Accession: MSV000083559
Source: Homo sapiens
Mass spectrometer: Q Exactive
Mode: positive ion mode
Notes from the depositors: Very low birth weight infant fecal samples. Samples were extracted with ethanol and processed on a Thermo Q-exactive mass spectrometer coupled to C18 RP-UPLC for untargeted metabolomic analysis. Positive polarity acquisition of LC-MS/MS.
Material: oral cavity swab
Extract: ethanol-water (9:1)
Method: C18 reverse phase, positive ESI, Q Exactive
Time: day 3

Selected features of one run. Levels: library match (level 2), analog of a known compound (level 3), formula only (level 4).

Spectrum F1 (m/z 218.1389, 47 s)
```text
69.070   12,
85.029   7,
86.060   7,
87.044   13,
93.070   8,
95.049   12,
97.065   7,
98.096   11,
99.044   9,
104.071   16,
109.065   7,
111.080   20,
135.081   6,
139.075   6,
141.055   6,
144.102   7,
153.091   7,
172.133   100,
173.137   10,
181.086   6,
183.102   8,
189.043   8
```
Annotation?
Ion formula C10H20NO4+; adduct and structure open. Class: Carboxylic acids and derivatives.
Peak assignments: 69.070 C5H9+; 85.029 C4H5O2+; 86.060 C4H8NO+; 87.044 C4H7O2+; 93.070 C7H9+; 95.049 C6H7O+; 97.065 C6H9O+; 98.096 C6H12N+; 99.044 C5H7O2+; 104.071 C4H10NO2+; 109.065 C7H9O+; 111.080 C7H11O+; 139.075 C8H11O2+; 141.055 C7H9O3+; 144.102 C7H14NO2+; 172.133 C9H18NO2+; 183.102 C10H15O3+

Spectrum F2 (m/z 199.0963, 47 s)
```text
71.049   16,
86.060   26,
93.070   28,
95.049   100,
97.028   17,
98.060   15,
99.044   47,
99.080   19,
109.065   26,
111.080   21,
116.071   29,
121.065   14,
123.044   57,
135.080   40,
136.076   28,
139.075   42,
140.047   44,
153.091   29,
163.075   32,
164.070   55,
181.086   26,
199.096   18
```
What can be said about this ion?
Ion C10H15O4+, likely [M+H]+ of C10H14O4; structure open.
Peak assignments: 71.049 C4H7O+; 93.070 C7H9+; 95.049 C6H7O+; 97.028 C5H5O2+; 99.044 C5H7O2+; 99.080 C6H11O+; 109.065 C7H9O+; 111.080 C7H11O+; 121.065 C8H9O+; 123.044 C7H7O2+; 139.075 C8H11O2+; 163.075 C10H11O2+; 181.086 C10H13O3+; 199.096 C10H15O4+ precursor

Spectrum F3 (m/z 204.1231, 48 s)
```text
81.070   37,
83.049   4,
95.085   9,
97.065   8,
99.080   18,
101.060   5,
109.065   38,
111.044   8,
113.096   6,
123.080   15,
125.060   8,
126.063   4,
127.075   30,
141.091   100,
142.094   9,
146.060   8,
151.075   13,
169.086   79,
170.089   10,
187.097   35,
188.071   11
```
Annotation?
Ion C9H18NO4+, likely [M+NH4]+ of C9H14O4; structure open.
Peak assignments: 81.070 C6H9+; 83.049 C5H7O+; 95.085 C7H11+; 97.065 C6H9O+; 99.080 C6H11O+; 101.060 C5H9O2+; 109.065 C7H9O+; 111.044 C6H7O2+; 113.096 C7H13O+; 125.060 C7H9O2+; 127.075 C7H11O2+; 141.091 C8H13O2+; 151.075 C9H11O2+; 169.086 C9H13O3+; 187.097 C9H15O4+

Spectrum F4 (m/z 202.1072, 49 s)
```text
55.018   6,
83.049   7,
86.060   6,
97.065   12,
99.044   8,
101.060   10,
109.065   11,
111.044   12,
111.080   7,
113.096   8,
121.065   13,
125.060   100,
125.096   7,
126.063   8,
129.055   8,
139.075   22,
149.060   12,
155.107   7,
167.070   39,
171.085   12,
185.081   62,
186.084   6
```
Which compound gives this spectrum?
Ion formula C9H16NO4+; adduct and structure open.
Peak assignments: 55.018 C3H3O+; 83.049 C5H7O+; 97.065 C6H9O+; 99.044 C5H7O2+; 101.060 C5H9O2+; 109.065 C7H9O+; 111.044 C6H7O2+; 111.080 C7H11O+; 113.096 C7H13O+; 121.065 C8H9O+; 125.060 C7H9O2+; 129.055 C6H9O3+; 139.075 C8H11O2+; 149.060 C9H9O2+; 167.070 C9H11O3+; 185.081 C9H13O4+

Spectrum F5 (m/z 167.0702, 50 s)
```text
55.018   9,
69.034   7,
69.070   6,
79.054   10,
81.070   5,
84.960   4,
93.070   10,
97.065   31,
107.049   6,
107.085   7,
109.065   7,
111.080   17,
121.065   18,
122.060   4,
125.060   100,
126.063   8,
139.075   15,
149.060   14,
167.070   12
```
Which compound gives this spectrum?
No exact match. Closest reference: a known compound, CC1(C)C2CCC1(C(=O)O)C(=O)C2 ([M+H-H2O]+ 165.0910), shifted by +1.9793 (+O -CH2). That gives C9H11O3+. The scaffold is a hypothesis. Possibly an in-source product of F4.
Peak assignments: 55.018 C3H3O+; 69.034 C4H5O+; 69.070 C5H9+; 79.054 C6H7+; 81.070 C6H9+; 93.070 C7H9+; 97.065 C6H9O+; 107.049 C7H7O+; 109.065 C7H9O+; 111.080 C7H11O+; 121.065 C8H9O+; 125.060 C7H9O2+; 139.075 C8H11O2+; 149.060 C9H9O2+; 167.070 C9H11O3+ precursor

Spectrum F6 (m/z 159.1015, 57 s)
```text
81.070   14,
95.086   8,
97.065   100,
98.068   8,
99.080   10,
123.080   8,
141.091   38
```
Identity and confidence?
Ion C8H15O3+, likely [M+H]+ of C8H14O3; structure open.
Peak assignments: 81.070 C6H9+; 95.086 C7H11+; 97.065 C6H9O+; 99.080 C6H11O+; 141.091 C8H13O2+

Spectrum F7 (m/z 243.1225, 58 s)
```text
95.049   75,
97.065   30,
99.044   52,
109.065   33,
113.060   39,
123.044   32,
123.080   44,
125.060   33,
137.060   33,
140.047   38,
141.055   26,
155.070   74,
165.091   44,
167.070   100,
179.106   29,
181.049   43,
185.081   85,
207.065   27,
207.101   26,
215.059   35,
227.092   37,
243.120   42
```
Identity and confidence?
Best ion formula, uncertain: C12H19O5+. This ion alone may not settle the call.
Peak assignments: 95.049 C6H7O+; 97.065 C6H9O+; 99.044 C5H7O2+; 109.065 C7H9O+; 113.060 C6H9O2+; 123.044 C7H7O2+; 125.060 C7H9O2+; 137.060 C8H9O2+; 141.055 C7H9O3+; 155.070 C8H11O3+; 165.091 C10H13O2+; 167.070 C9H11O3+; 179.106 C11H15O2+; 181.049 C9H9O4+; 185.081 C9H13O4+; 207.101 C12H15O3+; 227.092 C11H15O5+; 243.120 C12H19O5+ precursor

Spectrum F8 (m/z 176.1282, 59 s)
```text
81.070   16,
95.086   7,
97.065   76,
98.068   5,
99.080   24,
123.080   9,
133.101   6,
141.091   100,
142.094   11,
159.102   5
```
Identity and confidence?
Ion C8H18NO3+, likely [M+NH4]+ of C8H14O3; structure open.
Chance of each structure for C8H14O3 [M+NH4]+: 0.05 5-ethyl-5-[(1R)-1-hydroxyethyl]oxolan-2-one, CCC1(C(C)O)CCC(=O)O1; 0.05 4-ethyl-5-oxohexanoic acid, CCC(CCC(=O)O)C(C)=O; 0.04 6-(1-hydroxyethyl)-5-methyloxan-2-one, CC(O)C1OC(=O)CCC1C; 0.86 something else
Peak assignments: 81.070 C6H9+; 95.086 C7H11+; 97.065 C6H9O+; 99.080 C6H11O+; 141.091 C8H13O2+; 159.102 C8H15O3+

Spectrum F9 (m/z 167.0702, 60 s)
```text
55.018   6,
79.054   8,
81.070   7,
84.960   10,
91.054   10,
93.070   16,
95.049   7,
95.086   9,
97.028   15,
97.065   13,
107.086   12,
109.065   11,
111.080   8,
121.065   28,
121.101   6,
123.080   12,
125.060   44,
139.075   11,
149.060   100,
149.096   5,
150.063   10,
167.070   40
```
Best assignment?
Ion formula C9H11O3+; adduct and structure open.
Peak assignments: 55.018 C3H3O+; 79.054 C6H7+; 81.070 C6H9+; 91.054 C7H7+; 93.070 C7H9+; 95.049 C6H7O+; 95.086 C7H11+; 97.028 C5H5O2+; 97.065 C6H9O+; 109.065 C7H9O+; 111.080 C7H11O+; 121.065 C8H9O+; 125.060 C7H9O2+; 139.075 C8H11O2+; 149.060 C9H9O2+; 167.070 C9H11O3+ precursor

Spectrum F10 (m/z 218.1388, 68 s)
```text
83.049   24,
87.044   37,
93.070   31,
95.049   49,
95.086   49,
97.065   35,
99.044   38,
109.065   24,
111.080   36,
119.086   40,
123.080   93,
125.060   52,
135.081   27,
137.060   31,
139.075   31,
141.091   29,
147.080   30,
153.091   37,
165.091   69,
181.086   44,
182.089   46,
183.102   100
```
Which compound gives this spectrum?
Ion C10H20NO4+, likely [M+NH4]+ of C10H16O4; structure open.
Peak assignments: 83.049 C5H7O+; 87.044 C4H7O2+; 93.070 C7H9+; 95.049 C6H7O+; 95.086 C7H11+; 97.065 C6H9O+; 99.044 C5H7O2+; 109.065 C7H9O+; 111.080 C7H11O+; 119.086 C9H11+; 125.060 C7H9O2+; 137.060 C8H9O2+; 139.075 C8H11O2+; 141.091 C8H13O2+; 147.080 C10H11O+; 165.091 C10H13O2+; 183.102 C10H15O3+

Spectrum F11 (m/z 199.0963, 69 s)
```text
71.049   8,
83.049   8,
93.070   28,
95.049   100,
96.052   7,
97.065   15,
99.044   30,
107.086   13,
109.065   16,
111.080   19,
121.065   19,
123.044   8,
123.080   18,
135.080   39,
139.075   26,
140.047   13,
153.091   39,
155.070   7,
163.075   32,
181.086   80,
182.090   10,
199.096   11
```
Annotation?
Ion formula C10H15O4+; adduct and structure open.
Peak assignments: 71.049 C4H7O+; 83.049 C5H7O+; 93.070 C7H9+; 95.049 C6H7O+; 97.065 C6H9O+; 99.044 C5H7O2+; 107.086 C8H11+; 109.065 C7H9O+; 111.080 C7H11O+; 121.065 C8H9O+; 123.044 C7H7O2+; 139.075 C8H11O2+; 155.070 C8H11O3+; 163.075 C10H11O2+; 181.086 C10H13O3+; 199.096 C10H15O4+ precursor

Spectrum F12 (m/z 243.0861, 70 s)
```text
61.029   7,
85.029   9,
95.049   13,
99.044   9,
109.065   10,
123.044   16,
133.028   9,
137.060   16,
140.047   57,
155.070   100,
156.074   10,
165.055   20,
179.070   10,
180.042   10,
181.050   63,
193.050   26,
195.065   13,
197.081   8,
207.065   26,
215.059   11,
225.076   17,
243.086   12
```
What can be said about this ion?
Ion C11H15O6+, likely [M+H]+ of C11H14O6; structure open. Class: Organooxygen compounds.
Chance of each structure for C11H14O6 [M+H]+: 0.48 2,3-dihydroxy-1-(4-hydroxy-3,5-dimethoxyphenyl)propan-1-one, COc1cc(C(=O)C(O)CO)cc(OC)c1O; 0.04 methyl 2-hydroxy-2-(4-hydroxy-3,5-dimethoxyphenyl)acetate, COC(=O)C(O)c1cc(OC)c(O)c(OC)c1; 0.48 something else
Peak assignments: 61.029 C2H5O2+; 85.029 C4H5O2+; 95.049 C6H7O+; 99.044 C5H7O2+; 109.065 C7H9O+; 123.044 C7H7O2+; 133.028 C8H5O2+; 137.060 C8H9O2+; 155.070 C8H11O3+; 165.055 C9H9O3+; 179.070 C10H11O3+; 181.050 C9H9O4+; 193.050 C10H9O4+; 195.065 C10H11O4+; 197.081 C10H13O4+; 207.065 C11H11O4+; 225.076 C11H13O5+; 243.086 C11H15O6+ precursor

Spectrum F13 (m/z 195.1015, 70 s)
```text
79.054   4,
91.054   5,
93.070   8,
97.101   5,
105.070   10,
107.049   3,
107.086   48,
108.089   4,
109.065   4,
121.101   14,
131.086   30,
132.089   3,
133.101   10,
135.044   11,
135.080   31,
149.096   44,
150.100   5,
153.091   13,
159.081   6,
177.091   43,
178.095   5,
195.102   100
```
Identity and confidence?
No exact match. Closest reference: Loliolide, CC1(C)CC(O)CC2(C)OC(=O)C=C12 ([M+H]+ 197.1172), shifted by -2.0157 (-H2). Likely C11H14O3, observed as [M+H]+. Treat the relationship as a lead only.
Peak assignments: 79.054 C6H7+; 91.054 C7H7+; 93.070 C7H9+; 105.070 C8H9+; 107.049 C7H7O+; 107.086 C8H11+; 109.065 C7H9O+; 131.086 C10H11+; 135.044 C8H7O2+; 159.081 C11H11O+; 177.091 C11H13O2+; 195.102 C11H15O3+ precursor

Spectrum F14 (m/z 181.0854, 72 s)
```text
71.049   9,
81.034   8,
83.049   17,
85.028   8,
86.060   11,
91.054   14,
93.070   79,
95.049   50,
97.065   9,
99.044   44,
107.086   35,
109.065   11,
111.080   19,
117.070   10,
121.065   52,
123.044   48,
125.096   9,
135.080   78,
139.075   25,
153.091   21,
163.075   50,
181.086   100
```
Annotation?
Ion formula C10H13O3+; adduct and structure open.
Peak assignments: 71.049 C4H7O+; 81.034 C5H5O+; 83.049 C5H7O+; 85.028 C4H5O2+; 91.054 C7H7+; 93.070 C7H9+; 95.049 C6H7O+; 97.065 C6H9O+; 99.044 C5H7O2+; 107.086 C8H11+; 109.065 C7H9O+; 111.080 C7H11O+; 117.070 C9H9+; 121.065 C8H9O+; 123.044 C7H7O2+; 139.075 C8H11O2+; 163.075 C10H11O2+; 181.086 C10H13O3+ precursor

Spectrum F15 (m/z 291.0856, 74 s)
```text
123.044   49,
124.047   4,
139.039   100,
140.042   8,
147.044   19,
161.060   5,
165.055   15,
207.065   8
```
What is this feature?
[M+H]+ of epicatechin (C15H14O6); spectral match. Oc1cc(O)c2c(c1)OC(c1ccc(O)c(O)c1)C(O)C2 The isomer 3`,4,4`,5,7-Pentahydroxyflavan (Oc1cc(O)c2c(c1)OC(c1ccc(O)c(O)c1)CC2O) fits about as well. Belongs to Phenylpropanoids and polyketides > Flavonoids.
Peak assignments: 123.044 C7H7O2+; 139.039 C7H7O3+; 147.044 C9H7O2+; 161.060 C10H9O2+; 165.055 C9H9O3+; 207.065 C11H11O4+

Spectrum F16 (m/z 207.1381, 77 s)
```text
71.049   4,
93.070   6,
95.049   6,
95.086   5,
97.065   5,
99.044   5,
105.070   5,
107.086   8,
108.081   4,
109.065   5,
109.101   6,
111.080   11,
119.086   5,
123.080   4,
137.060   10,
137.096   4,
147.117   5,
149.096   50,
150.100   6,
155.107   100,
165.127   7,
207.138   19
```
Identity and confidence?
Ion C13H19O2+, likely [M+H]+ of C13H18O2; structure open.
Peak assignments: 71.049 C4H7O+; 93.070 C7H9+; 95.049 C6H7O+; 95.086 C7H11+; 97.065 C6H9O+; 99.044 C5H7O2+; 105.070 C8H9+; 107.086 C8H11+; 109.065 C7H9O+; 109.101 C8H13+; 111.080 C7H11O+; 119.086 C9H11+; 137.060 C8H9O2+; 147.117 C11H15+; 155.107 C9H15O2+; 165.127 C11H17O+; 207.138 C13H19O2+ precursor

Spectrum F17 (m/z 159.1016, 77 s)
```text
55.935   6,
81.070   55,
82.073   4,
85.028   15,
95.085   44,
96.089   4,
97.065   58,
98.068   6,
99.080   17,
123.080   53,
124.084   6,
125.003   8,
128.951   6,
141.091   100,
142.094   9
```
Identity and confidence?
Ion C8H15O3+, likely [M+H]+ of C8H14O3; structure open.
Peak assignments: 81.070 C6H9+; 85.028 C4H5O2+; 95.085 C7H11+; 97.065 C6H9O+; 99.080 C6H11O+; 141.091 C8H13O2+

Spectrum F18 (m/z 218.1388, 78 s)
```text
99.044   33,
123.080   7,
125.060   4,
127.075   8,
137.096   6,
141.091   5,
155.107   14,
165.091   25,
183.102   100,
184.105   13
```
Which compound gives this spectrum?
Ion C10H20NO4+, likely [M+NH4]+ of C10H16O4; structure open.
Chance of each structure for C10H16O4 [M+NH4]+: 0.18 6,9-dioxo-decanoic acid, CC(=O)CCC(=O)CCCCC(=O)O; 0.82 something else
Peak assignments: 99.044 C5H7O2+; 125.060 C7H9O2+; 127.075 C7H11O2+; 141.091 C8H13O2+; 155.107 C9H15O2+; 165.091 C10H13O2+; 183.102 C10H15O3+

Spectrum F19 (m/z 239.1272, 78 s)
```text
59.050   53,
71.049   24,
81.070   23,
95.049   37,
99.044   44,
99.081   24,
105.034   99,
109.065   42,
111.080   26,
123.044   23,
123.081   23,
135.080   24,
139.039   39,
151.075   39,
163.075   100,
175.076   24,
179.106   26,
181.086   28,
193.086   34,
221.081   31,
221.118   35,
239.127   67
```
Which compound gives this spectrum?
Ion formula C13H19O4+; adduct and structure open.
Peak assignments: 59.050 C3H7O+; 71.049 C4H7O+; 81.070 C6H9+; 95.049 C6H7O+; 99.044 C5H7O2+; 99.081 C6H11O+; 105.034 C7H5O+; 109.065 C7H9O+; 111.080 C7H11O+; 123.044 C7H7O2+; 139.039 C7H7O3+; 151.075 C9H11O2+; 163.075 C10H11O2+; 175.076 C11H11O2+; 179.106 C11H15O2+; 181.086 C10H13O3+; 193.086 C11H13O3+; 221.118 C13H17O3+; 239.127 C13H19O4+ precursor

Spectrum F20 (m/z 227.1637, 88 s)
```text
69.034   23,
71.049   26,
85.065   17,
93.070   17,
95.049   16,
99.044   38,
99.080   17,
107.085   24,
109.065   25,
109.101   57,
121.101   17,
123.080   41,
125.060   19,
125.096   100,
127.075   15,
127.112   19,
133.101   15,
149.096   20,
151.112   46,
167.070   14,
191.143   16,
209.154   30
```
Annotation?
Ion formula C13H23O3+; adduct and structure open.
Peak assignments: 69.034 C4H5O+; 71.049 C4H7O+; 85.065 C5H9O+; 93.070 C7H9+; 95.049 C6H7O+; 99.044 C5H7O2+; 99.080 C6H11O+; 107.085 C8H11+; 109.065 C7H9O+; 109.101 C8H13+; 125.060 C7H9O2+; 127.075 C7H11O2+; 127.112 C8H15O+; 151.112 C10H15O+; 191.143 C13H19O+; 209.154 C13H21O2+

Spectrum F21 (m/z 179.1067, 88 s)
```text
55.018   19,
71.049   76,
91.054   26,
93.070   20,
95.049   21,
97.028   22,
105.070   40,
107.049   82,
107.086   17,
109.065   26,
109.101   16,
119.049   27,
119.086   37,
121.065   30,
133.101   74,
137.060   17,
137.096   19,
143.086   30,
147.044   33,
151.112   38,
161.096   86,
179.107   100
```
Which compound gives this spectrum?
Ion formula C11H15O2+; adduct and structure open.
Peak assignments: 55.018 C3H3O+; 71.049 C4H7O+; 91.054 C7H7+; 93.070 C7H9+; 95.049 C6H7O+; 97.028 C5H5O2+; 105.070 C8H9+; 107.049 C7H7O+; 107.086 C8H11+; 109.065 C7H9O+; 109.101 C8H13+; 119.049 C8H7O+; 119.086 C9H11+; 121.065 C8H9O+; 137.060 C8H9O2+; 143.086 C11H11+; 151.112 C10H15O+; 161.096 C11H13O+; 179.107 C11H15O2+ precursor

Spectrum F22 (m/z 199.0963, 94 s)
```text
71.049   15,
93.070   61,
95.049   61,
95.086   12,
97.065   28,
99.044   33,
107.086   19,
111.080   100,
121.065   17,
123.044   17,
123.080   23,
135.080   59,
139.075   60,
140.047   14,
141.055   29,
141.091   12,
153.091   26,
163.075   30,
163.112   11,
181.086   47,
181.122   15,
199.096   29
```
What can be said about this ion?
Ion formula C10H15O4+; adduct and structure open.
Peak assignments: 71.049 C4H7O+; 93.070 C7H9+; 95.049 C6H7O+; 95.086 C7H11+; 97.065 C6H9O+; 99.044 C5H7O2+; 107.086 C8H11+; 111.080 C7H11O+; 121.065 C8H9O+; 123.044 C7H7O2+; 139.075 C8H11O2+; 141.055 C7H9O3+; 141.091 C8H13O2+; 163.075 C10H11O2+; 181.086 C10H13O3+; 199.096 C10H15O4+ precursor

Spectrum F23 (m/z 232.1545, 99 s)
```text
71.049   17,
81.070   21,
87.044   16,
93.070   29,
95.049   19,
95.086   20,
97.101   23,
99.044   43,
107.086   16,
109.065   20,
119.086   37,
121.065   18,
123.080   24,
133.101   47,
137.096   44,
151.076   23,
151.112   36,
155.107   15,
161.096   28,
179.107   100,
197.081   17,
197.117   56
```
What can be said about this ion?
Ion C11H22NO4+, likely [M+NH4]+ of C11H18O4; structure open.
Peak assignments: 71.049 C4H7O+; 81.070 C6H9+; 87.044 C4H7O2+; 93.070 C7H9+; 95.049 C6H7O+; 95.086 C7H11+; 97.101 C7H13+; 99.044 C5H7O2+; 107.086 C8H11+; 109.065 C7H9O+; 119.086 C9H11+; 121.065 C8H9O+; 151.076 C9H11O2+; 151.112 C10H15O+; 155.107 C9H15O2+; 161.096 C11H13O+; 179.107 C11H15O2+; 197.117 C11H17O3+

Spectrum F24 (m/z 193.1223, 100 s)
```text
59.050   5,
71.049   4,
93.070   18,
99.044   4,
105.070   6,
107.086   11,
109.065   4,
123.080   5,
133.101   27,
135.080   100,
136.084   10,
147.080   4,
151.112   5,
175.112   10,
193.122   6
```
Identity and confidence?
Ion formula C12H17O2+; adduct and structure open.
Peak assignments: 59.050 C3H7O+; 71.049 C4H7O+; 93.070 C7H9+; 99.044 C5H7O2+; 105.070 C8H9+; 107.086 C8H11+; 109.065 C7H9O+; 147.080 C10H11O+; 151.112 C10H15O+; 175.112 C12H15O+; 193.122 C12H17O2+ precursor

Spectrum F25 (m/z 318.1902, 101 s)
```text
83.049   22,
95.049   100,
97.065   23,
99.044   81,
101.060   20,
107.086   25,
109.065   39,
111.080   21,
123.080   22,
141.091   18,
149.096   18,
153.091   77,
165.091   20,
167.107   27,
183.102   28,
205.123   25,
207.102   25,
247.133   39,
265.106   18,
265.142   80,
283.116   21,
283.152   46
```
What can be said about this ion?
Ion C15H28NO6+, likely [M+NH4]+ of C15H24O6; structure open.
Peak assignments: 83.049 C5H7O+; 95.049 C6H7O+; 97.065 C6H9O+; 99.044 C5H7O2+; 101.060 C5H9O2+; 107.086 C8H11+; 109.065 C7H9O+; 111.080 C7H11O+; 141.091 C8H13O2+; 165.091 C10H13O2+; 167.107 C10H15O2+; 183.102 C10H15O3+; 205.123 C13H17O2+; 207.102 C12H15O3+; 247.133 C15H19O3+; 265.142 C15H21O4+; 283.152 C15H23O5+
